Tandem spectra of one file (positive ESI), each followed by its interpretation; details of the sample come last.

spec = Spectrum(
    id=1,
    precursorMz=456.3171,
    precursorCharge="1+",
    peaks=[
    (131.070, 1000, "C6H11O3+"),
    (59.050, 355, "C3H7O+"),
    (103.076, 130, "C5H11O2+"),
    (117.091, 83, "C6H13O2+"),
    (175.133, 36),
    (189.112, 31),
    (337.060, 30),
    (337.023, 25),
    (115.076, 25)
]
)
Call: Likely formula C21H42O9 ([M+NH4]+, ion C21H46NO9+). Class: Organooxygen compounds. RT 6.3 min.
Ranked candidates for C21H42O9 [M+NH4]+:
  CC(O)COC(C)COC(C)COC(C)COC(C)COC(C)COC(C)C(=O)O (in silico), p=15%
  CC(O)COC(C)COC(C)COC(C)COC(C)COC(C)COCCC(=O)O, p=5%
  other, p=80%

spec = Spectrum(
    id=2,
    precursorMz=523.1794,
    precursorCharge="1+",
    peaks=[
    (523.179, 1000, "C23H32NaO12+ precursor"),
    (329.085, 121, "C12H18NaO9+"),
    (461.177, 107, "C22H30NaO9+ (CH2O3 lost)"),
    (463.157, 44, "C21H28NaO10+ (C2H4O2 lost)"),
    (336.911, 38),
    (379.138, 34),
    (185.042, 22, "C6H10NaO5+"),
    (217.085, 21, "C11H14NaO3+"),
    (267.083, 18, "C11H16NaO6+"),
    (216.075, 16, "C11H13NaO3+•"),
    (72.079, 13),
    (407.811, 11),
    (336.872, 11),
    (81.916, 10)
]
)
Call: Likely formula C23H32O12 ([M+Na]+, ion C23H32NaO12+). Class: Saccharolipids. RT 5.3 min.
Ranked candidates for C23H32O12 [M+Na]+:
  CC=Cc1cc(OC)c(OC2OC(COC(=O)CC(C)(O)CC(=O)O)C(O)C(O)C2O)c(OC)c1 (in silico), p=17%
  other, p=83%

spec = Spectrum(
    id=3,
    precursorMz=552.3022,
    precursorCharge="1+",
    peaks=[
    (211.169, 1000, "C13H23O2+"),
    (193.158, 396, "C13H21O+"),
    (99.081, 288, "C6H11O+"),
    (145.050, 264, "C6H9O4+"),
    (517.266, 253, "C25H41O11+ (H2O + NH3 lost)"),
    (163.061, 253, "C6H11O5+"),
    (127.039, 227, "C6H7O3+"),
    (103.039, 152, "C4H7O3+"),
    (85.029, 140, "C4H5O2+"),
    (155.106, 97),
    (307.102, 93, "C12H19O9+"),
    (336.914, 92),
    (336.879, 66),
    (187.060, 60, "C8H11O5+")
]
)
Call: Likely formula C25H42O12 ([M+NH4]+, ion C25H46NO12+). RT 5.1 min.

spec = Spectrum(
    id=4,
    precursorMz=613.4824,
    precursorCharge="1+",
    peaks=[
    (613.483, 1000, "C39H65O5+ precursor"),
    (335.258, 249, "C21H35O3+"),
    (81.070, 170, "C6H9+"),
    (95.086, 154, "C7H11+"),
    (261.221, 153, "C18H29O+"),
    (337.274, 146, "C21H37O3+"),
    (109.102, 135, "C8H13+"),
    (135.117, 126, "C10H15+"),
    (595.471, 123, "C39H63O4+ (H2O lost)"),
    (121.101, 109, "C9H13+"),
    (259.205, 108, "C18H27O+"),
    (67.055, 100, "C5H7+"),
    (147.117, 97, "C11H15+"),
    (123.117, 96, "C9H15+")
]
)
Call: Likely formula C39H64O5 ([M+H]+, ion C39H65O5+). Class: Glycerolipids. RT 8.0 min.

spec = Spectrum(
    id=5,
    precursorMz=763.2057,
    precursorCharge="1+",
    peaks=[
    (477.158, 1000, "C18H30NaO13+"),
    (763.205, 590, "C33H40NaO19+ precursor"),
    (331.100, 263, "C12H20NaO9+"),
    (308.030, 37),
    (309.036, 31),
    (617.142, 30),
    (336.835, 23)
]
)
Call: Clitorin, CC1OC(OCC2OC(Oc3c(-c4ccc(O)cc4)oc4cc(O)cc(O)c4c3=O)C(OC3OC(C)C(O)C(O)C3O)C(O)C2O)C(O)C(O)C1O or a close isomer (C33H40O19, [M+Na]+). Class: Flavonoids. RT 4.2 min.
Ranked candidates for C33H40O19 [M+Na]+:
  Clitorin, CC1OC(OCC2OC(Oc3c(-c4ccc(O)cc4)oc4cc(O)cc(O)c4c3=O)C(OC3OC(C)C(O)C(O)C3O)C(O)C2O)C(O)C(O)C1O, p=22%
  CC1OC(OCC2OC(Oc3c(-c4ccc(O)cc4)oc4cc(O)cc(O)c4c3=O)C(O)C(OC3OC(C)C(O)C(O)C3O)C2O)C(O)C(O)C1O, p=9%
  other, p=69%

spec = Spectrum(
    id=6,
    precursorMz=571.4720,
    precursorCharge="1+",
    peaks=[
    (571.472, 1000, "C37H63O4+ precursor"),
    (83.086, 411, "C6H11+"),
    (97.102, 372, "C7H13+"),
    (69.071, 347, "C5H9+"),
    (93.070, 238, "C7H9+"),
    (81.070, 233, "C6H9+"),
    (121.101, 232, "C9H13+"),
    (95.086, 231, "C7H11+"),
    (55.055, 182, "C4H7+"),
    (67.055, 173, "C5H7+"),
    (135.117, 172, "C10H15+"),
    (57.071, 159, "C4H9+"),
    (107.086, 155, "C8H11+"),
    (79.055, 151, "C6H7+")
]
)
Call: The ion is C37H63O4+. RT 7.6 min.

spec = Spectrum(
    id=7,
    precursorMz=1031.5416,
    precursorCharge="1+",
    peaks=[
    (85.029, 1000, "C4H5O2+"),
    (253.195, 733, "C19H25+"),
    (129.055, 678, "C6H9O3+"),
    (271.205, 460, "C19H27O+"),
    (869.490, 276, "C45H73O16+"),
    (147.065, 234, "C6H11O4+"),
    (115.076, 180, "C6H11O2+"),
    (415.320, 170, "C27H43O3+"),
    (167.107, 145, "C10H15O2+"),
    (109.065, 144, "C7H9O+"),
    (111.044, 133, "C6H7O2+"),
    (239.091, 109, "C12H15O5+"),
    (157.101, 97, "C12H13+"),
    (127.039, 95, "C6H7O3+")
]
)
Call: The ion is C51H83O21+. RT 5.0 min.
Ranked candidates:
  Protodioscin, CC(CCC1(O)OC2CC3C4CC=C5CC(OC6OC(CO)C(OC7OC(C)C(O)C(O)C7O)C(O)C6OC6OC(C)C(O)C(O)C6O)CCC5(C)C4CCC3(C)C2C1C)COC1OC(CO)C(O)C(O)C1O as [M+H-H2O]+, p=29%
  Pseudoprotodioscin, CC1=C(CCC(C)COC2OC(CO)C(O)C(O)C2O)OC2CC3C4CC=C5CC(OC6OC(CO)C(OC7OC(C)C(O)C(O)C7O)C(O)C6OC6OC(C)C(O)C(O)C6O)CCC5(C)C4CCC3(C)C12 as [M+H]+, p=6%
  CC(CCC1(O)OC2CC3C4CC=C5CC(OC6OC(CO)C(O)C(OC7OC(C)C(O)C(O)C7O)C6OC6OC(C)C(O)C(O)C6O)CCC5(C)C4CCC3(C)C2C1C)COC1OC(CO)C(O)C(O)C1O as [M+H-H2O]+, p=4%
  other, p=61%

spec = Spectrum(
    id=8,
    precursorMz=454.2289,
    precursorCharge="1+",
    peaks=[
    (159.102, 1000, "C8H15O3+"),
    (243.159, 369, "C13H23O4+"),
    (85.065, 109, "C5H9O+"),
    (57.071, 44, "C4H9+"),
    (337.010, 30),
    (337.046, 24),
    (141.019, 24),
    (344.089, 21),
    (103.076, 21)
]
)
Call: Likely formula C19H32O11 ([M+NH4]+, ion C19H36NO11+). RT 6.1 min.

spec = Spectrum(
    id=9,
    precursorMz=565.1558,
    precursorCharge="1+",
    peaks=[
    (409.092, 1000),
    (427.102, 880, "C22H19O9+"),
    (379.081, 765),
    (511.124, 568, "C26H23O11+ (3 H2O lost)"),
    (391.081, 490),
    (325.071, 386, "C18H13O6+"),
    (481.113, 383, "C25H21O10+ (CH8O4 lost)"),
    (529.134, 352, "C26H25O12+ (2 H2O lost)"),
    (397.092, 340, "C21H17O8+"),
    (493.113, 261, "C26H21O10+ (H8O4 lost)"),
    (433.092, 249, "C24H17O8+"),
    (349.071, 242),
    (499.124, 242, "C25H23O11+ (CH6O3 lost)"),
    (337.070, 221, "C19H13O6+")
]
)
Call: C26H28O14, seen as [M+H]+. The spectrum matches Isoschaftoside, O=c1cc(-c2ccc(O)cc2)oc2c(C3OC(CO)C(O)C(O)C3O)c(O)c(C3OCC(O)C(O)C3O)c(O)c12 (MSI level 2). RT 4.0 min.

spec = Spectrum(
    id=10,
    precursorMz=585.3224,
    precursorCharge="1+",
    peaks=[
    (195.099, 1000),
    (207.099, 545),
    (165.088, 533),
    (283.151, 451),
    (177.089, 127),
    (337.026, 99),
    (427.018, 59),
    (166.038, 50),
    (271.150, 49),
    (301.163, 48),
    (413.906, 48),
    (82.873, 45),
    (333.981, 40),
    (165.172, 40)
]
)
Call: Not annotated. RT 6.5 min.

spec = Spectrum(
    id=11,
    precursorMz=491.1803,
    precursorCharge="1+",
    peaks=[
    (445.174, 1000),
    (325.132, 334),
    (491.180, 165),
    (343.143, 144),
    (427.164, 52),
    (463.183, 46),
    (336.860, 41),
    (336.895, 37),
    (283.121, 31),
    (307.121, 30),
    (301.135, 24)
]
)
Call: Unknown. RT 3.6 min.

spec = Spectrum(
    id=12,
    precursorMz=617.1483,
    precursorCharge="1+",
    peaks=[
    (599.137, 1000, "C27H28NaO14+ (H2O lost)"),
    (617.149, 568, "C27H30NaO15+ precursor"),
    (581.128, 233),
    (479.095, 190),
    (509.103, 164, "C24H22NaO11+"),
    (497.105, 161, "C23H22NaO11+"),
    (527.113, 110),
    (563.118, 78),
    (369.764, 69),
    (348.771, 62),
    (317.151, 60, "C20H22NaO2+"),
    (159.945, 55),
    (282.931, 54)
]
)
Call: The ion is C27H30NaO15+. Class: Flavonoids. RT 3.8 min.

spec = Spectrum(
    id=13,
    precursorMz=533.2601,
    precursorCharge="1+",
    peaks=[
    (191.143, 1000, "C13H19O+"),
    (85.029, 543, "C4H5O2+"),
    (145.050, 475, "C6H9O4+"),
    (127.039, 346, "C6H7O3+"),
    (533.261, 253, "C25H41O12+ precursor"),
    (165.127, 231, "C11H17O+"),
    (209.154, 167, "C13H21O2+"),
    (193.160, 158, "C13H21O+"),
    (97.029, 142, "C5H5O2+"),
    (371.207, 119, "C19H31O7+"),
    (135.081, 115, "C9H11O+"),
    (336.950, 90),
    (69.034, 78, "C4H5O+"),
    (336.985, 57)
]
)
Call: The ion is C25H41O12+. RT 5.3 min.

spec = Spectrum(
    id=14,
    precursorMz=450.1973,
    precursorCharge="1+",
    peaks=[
    (89.060, 1000, "C4H9O2+"),
    (135.065, 399, "C5H11O4+"),
    (263.091, 111),
    (145.050, 105, "C6H9O4+"),
    (97.029, 91, "C5H5O2+"),
    (245.080, 89, "C14H13O4+"),
    (261.097, 76, "C11H17O7+"),
    (127.039, 75, "C6H7O3+"),
    (221.081, 74, "C12H13O4+"),
    (109.029, 68, "C6H5O2+"),
    (137.060, 65, "C8H9O2+"),
    (279.107, 60, "C11H19O8+"),
    (219.087, 47, "C9H15O6+"),
    (85.029, 47, "C4H5O2+")
]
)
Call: Likely formula C19H28O11 ([M+NH4]+, ion C19H32NO11+). RT 3.7 min.
Ranked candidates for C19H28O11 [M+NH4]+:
  CC(O)C(C)(O)C(=O)OCC1OC(OCCc2ccc(O)c(O)c2)C(O)C(O)C1O (in silico), p=16%
  other, p=84%

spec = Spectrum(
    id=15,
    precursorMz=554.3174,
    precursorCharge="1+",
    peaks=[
    (177.164, 1000, "C13H21+"),
    (213.185, 320, "C13H25O2+"),
    (195.174, 222, "C13H23O+"),
    (121.101, 76, "C9H13+"),
    (145.050, 72, "C6H9O4+"),
    (85.029, 64, "C4H5O2+"),
    (99.081, 37),
    (107.086, 35),
    (163.061, 35),
    (95.086, 33),
    (127.040, 32)
]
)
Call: Likely formula C25H44O12 ([M+NH4]+, ion C25H48NO12+). RT 4.0 min.

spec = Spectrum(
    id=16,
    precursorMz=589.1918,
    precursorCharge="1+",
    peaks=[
    (291.086, 1000, "C15H15O6+"),
    (107.049, 372, "C7H7O+"),
    (273.076, 162, "C15H13O5+"),
    (391.116, 71, "C23H19O6+"),
    (285.075, 67, "C16H13O5+"),
    (409.130, 60, "C23H21O7+"),
    (315.086, 50, "C17H15O6+"),
    (291.053, 48),
    (336.864, 46),
    (333.098, 44, "C17H17O7+"),
    (303.085, 38),
    (336.900, 30),
    (533.795, 27),
    (85.029, 24)
]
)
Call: Likely formula C29H32O13 ([M+H]+, ion C29H33O13+). RT 3.3 min.

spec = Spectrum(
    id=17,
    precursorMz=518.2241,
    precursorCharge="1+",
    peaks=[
    (127.039, 1000, "C6H7O3+"),
    (145.050, 759, "C6H9O4+"),
    (103.039, 480, "C4H7O3+"),
    (85.029, 469, "C4H5O2+"),
    (163.060, 404, "C6H11O5+"),
    (97.029, 156, "C5H5O2+"),
    (195.101, 143),
    (109.029, 125, "C6H5O2+"),
    (271.081, 95, "C12H15O7+"),
    (99.044, 75, "C5H7O2+"),
    (187.060, 69, "C8H11O5+"),
    (307.103, 55),
    (336.965, 51),
    (289.092, 44, "C12H17O8+")
]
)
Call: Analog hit: 2-(hydroxymethyl)-6-[[3,4,5-trihydroxy-6-(4-prop-2-enylphenoxy)oxan-2-yl]methoxy]oxane-3,4,5-triol | C=CCc1ccc(OC2OC(COC3OC(CO)C(O)C(O)C3O)C(O)C(O)C2O)cc1 | [M+NH4]+ | delta +42.0106 | +C2H2O. So [M+NH4]+ of C23H32O12. Treat the relationship as a lead only. RT 5.3 min.

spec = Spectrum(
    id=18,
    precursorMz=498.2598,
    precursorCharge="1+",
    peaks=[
    (498.260, 1000, "C27H36N3O6+ precursor"),
    (234.112, 638, "C13H16NO3+"),
    (177.055, 410, "C10H9O3+ feruloyl acylium"),
    (322.212, 373, "C17H28N3O3+"),
    (248.128, 59),
    (305.186, 56, "C17H25N2O3+"),
    (481.234, 31),
    (145.028, 27, "C9H5O2+"),
    (251.139, 26),
    (480.249, 25),
    (304.202, 24),
    (348.191, 16),
    (172.144, 16),
    (72.081, 16)
]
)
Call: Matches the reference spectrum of Di-feruloyl-spermidine. Formula C27H35N3O6, ion [M+H]+, structure C(CCCNC(=O)C=Cc1ccc(O)c(OC)c1)NCCCNC(=O)C=Cc1ccc(O)c(OC)c1. RT 4.4 min.

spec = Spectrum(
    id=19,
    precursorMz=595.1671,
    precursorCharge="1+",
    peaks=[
    (457.113, 1000, "C23H21O10+"),
    (379.081, 768),
    (325.071, 718, "C18H13O6+"),
    (409.091, 613),
    (427.103, 510, "C22H19O9+"),
    (439.102, 506),
    (421.092, 457),
    (355.081, 374, "C19H15O7+"),
    (481.113, 359, "C25H21O10+"),
    (337.071, 355, "C19H13O6+"),
    (391.080, 297),
    (541.135, 293, "C27H25O12+ (3 H2O lost)"),
    (403.081, 277),
    (523.123, 266, "C27H23O11+ (H8O4 lost)")
]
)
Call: [M+H]+, C27H30O15, O=c1cc(-c2ccc(O)cc2)oc2c(C3OC(CO)C(O)C(O)C3O)c(O)c(C3OC(CO)C(O)C(O)C3O)c(O)c12, Vicenin 2 [level 2]. RT 3.8 min.

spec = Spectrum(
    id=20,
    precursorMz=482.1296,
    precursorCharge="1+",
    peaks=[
    (313.055, 1000, "C13H13O9+"),
    (123.044, 586, "C7H7O2+"),
    (297.061, 279, "C13H13O8+"),
    (295.044, 228, "C13H11O8+"),
    (447.091, 180, "C21H19O11+ (H2O + NH3 lost)"),
    (429.080, 134, "C21H17O10+ (2 H2O + NH3 lost)"),
    (267.050, 124, "C12H11O7+"),
    (261.039, 113, "C13H9O6+"),
    (325.056, 93, "C14H13O9+"),
    (465.102, 91, "C21H21O12+ (NH3 lost)"),
    (277.034, 86, "C13H9O7+"),
    (279.050, 82, "C13H11O7+"),
    (233.045, 79, "C12H9O5+"),
    (165.055, 47, "C9H9O3+")
]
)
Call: Likely formula C21H20O12 ([M+NH4]+, ion C21H24NO12+). Class: Flavonoids. RT 3.8 min.

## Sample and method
Sample origin: Strelitzia
Instrument: Orbitrap Fusion
Material: leaf
Setting: botanical garden, adult live plants
Dataset: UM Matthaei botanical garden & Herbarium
